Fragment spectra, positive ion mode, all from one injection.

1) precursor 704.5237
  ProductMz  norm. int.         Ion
    95.0847         999    C7H11+
    81.0681         689     C6H9+
   563.5063         669 C36H67O4+
    57.0322         574    C3H5O+
    71.0824         550
   308.2928         335 C20H38NO+
   107.0816         302
    69.0696         296     C5H9+
    93.0667         294
   325.2729         274 C20H37O3+
   111.1141         266
    57.0745         263
   313.2589         224
    85.1069         149
   282.2769         126 C18H36NO+
   177.1581          98
   207.2003          87
   111.1414          85
   178.1759          78
   563.6066          49
Assignment: [M+H]+ of PE 33:1, C38H74NO8P (rule-based lipid annotation). Only the total of carbons and double bonds is known. Observed at 2035 s.

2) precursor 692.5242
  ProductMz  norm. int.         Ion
   111.1166         999    C8H15+
    95.0864         940    C7H11+
    57.0703         902     C4H9+
   109.1009         676    C8H13+
    69.0686         658     C5H9+
   438.1946         576
    83.0870         537    C6H11+
   551.4949         410
   296.2996         345
   297.2363         226
    81.0643         203
   125.1287         198
    55.0518         158
   288.8889         153
   238.1423         145 C13H20NO3+
   299.2404          93
   253.8922          88
   552.8345          51
   432.2125          49
   268.2693          44
   406.2857          44
Assignment: PE 32:0, C37H74NO8P, [M+H]+; phosphatidylethanolamine by its class-specific fragments. Only the total of carbons and double bonds is known. Observed at 1554 s.

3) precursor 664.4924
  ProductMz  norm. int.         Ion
    83.0865         999    C6H11+
   109.0998         931    C8H13+
   523.4781         846
   249.1112         618 C14H17O4+
    85.0978         398
    81.0658         314
    97.0986         245
   299.2699         244   C22H35+
    69.0664         219
   178.0777         194
    71.0865         184    C5H11+
   523.6344          51
Assignment: [M+H]+ of PE 30:0, C35H70NO8P (rule-based lipid annotation). Sum composition; the individual chains are not resolved. Observed at 1692 s.

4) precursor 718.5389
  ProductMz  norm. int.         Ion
    57.0800         999
    71.0861         917    C5H11+
   577.5242         648 C37H69O4+
    57.0325         553    C3H5O+
    83.0850         537    C6H11+
   282.2804         479 C18H36NO+
   109.1001         462    C8H13+
    67.0547         301     C5H7+
    55.0542         246     C4H7+
   282.3258         224
    75.0464         212
    95.0854         203    C7H11+
   296.2941         197 C19H38NO+
   308.2730         169
   268.2575         164
   282.1580          84
   111.1215          82
   180.1608          68
   576.4954          64
Assignment: PE 34:1, C39H76NO8P, [M+H]+; phosphatidylethanolamine by its class-specific fragments. Only the total of carbons and double bonds is known. Observed at 1683 s.

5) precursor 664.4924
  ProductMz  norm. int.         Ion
    71.0852         999    C5H11+
   523.4754         508 C33H63O4+
   123.1151         232    C9H15+
    57.0688         223     C4H9+
    69.0732          97
   123.1454          76
    95.0874          62
   309.9760          52
Assignment: Lipid: PE 30:0 (C35H70NO8P, [M+H]+). Observed at 1753 s.

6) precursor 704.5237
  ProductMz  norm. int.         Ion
    81.0674         999
    67.0535         750     C5H7+
   119.0798         534
    69.0680         524     C5H9+
    79.0506         427
   563.5009         339 C36H67O4+
    83.0845         320    C6H11+
   105.0706         293     C8H9+
   121.0969         266
   339.2726         213
   563.5685         202
   177.0263         185
    89.0608         160
   187.0885         151
   313.2703         148 C19H37O3+
   282.2806         145 C18H36NO+
    95.0823         117
    85.1019          98    C6H13+
   607.4158          81
   607.8176          77
   297.2963          52
   189.2222          46
   564.6449          42
Assignment: Lipid: PE 33:1 (C38H74NO8P, [M+H]+). Observed at 1574 s.

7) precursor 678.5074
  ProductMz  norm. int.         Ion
    83.0862         999    C6H11+
    57.0685         865     C4H9+
    71.0847         726    C5H11+
    95.0877         698
   109.0978         461
    81.0678         352
   537.4830         306 C34H65O4+
    85.1008         295    C6H13+
   123.1189         292
   393.9071         171
    89.0553         143
    71.0127          97   C3H3O2+
   408.7243          75
   282.2805          70 C18H36NO+
    55.0542          69     C4H7+
    70.9912          60
   538.6190          60
   538.9516          56
   155.0046          51
Assignment: Lipid: PE 31:0 (C36H72NO8P, [M+H]+). Only the total of carbons and double bonds is known. Observed at 1761 s.

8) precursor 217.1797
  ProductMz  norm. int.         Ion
    69.0700         999     C5H9+
   111.1168         698    C8H15+
    83.0849         251    C6H11+
    71.0889         216
    55.0547         145     C4H7+
    57.0724         119
    91.0206          87
    67.0561          41
Assignment: Ion C12H25O3+, likely [M+H]+ of C12H24O3; structure open. (p = 0.93). Observed at 1512 s.
Structure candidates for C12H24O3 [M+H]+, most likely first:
- CC(C)C(=O)OCC(C)(C)C(O)C(C)C 0.28
- (1-hydroxy-2,2,4-trimethylpentan-3-yl) 2-methylpropanoate, CC(C)C(=O)OC(C(C)C)C(C)(C)CO 0.07
- 3-hydroxy-2,4,4-trimethylpentyl 2-methylpropanoate, CC(C)C(=O)OCC(C)C(O)C(C)(C)C 0.03
- CC(C)C(=O)OC(C(C)CO)C(C)(C)C 0.03
- something else 0.59

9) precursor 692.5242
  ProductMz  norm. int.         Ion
    85.1020         999    C6H13+
    95.0835         855    C7H11+
   137.1284         748
    69.0704         708     C5H9+
   551.4956         663
    57.0695         639     C4H9+
   109.0970         518
    71.0864         468    C5H11+
    97.1030         440
   327.2849         388 C20H39O3+
   123.1191         373
    83.0835         347    C6H11+
   151.1488         280   C11H19+
   268.2579         245
    67.0584         182
   299.2511         170
    81.0786         103
    77.0377          97     C6H5+
   110.9703          88
    95.9375          55
   552.0865          51
Assignment: Fragments are those of a phosphatidylethanolamine. Mass fits PE 32:0, C37H74NO8P, as [M+H]+. Only the total of carbons and double bonds is known. Observed at 1578 s.

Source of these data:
Organism or sample type: Streptomyces sp.
Instrument: 6530A Q-TOF LC/MS
Latitude and longitude as deposited: 18.06 N, 89.48 W
Study: Mexican Actinobacterial Isolates
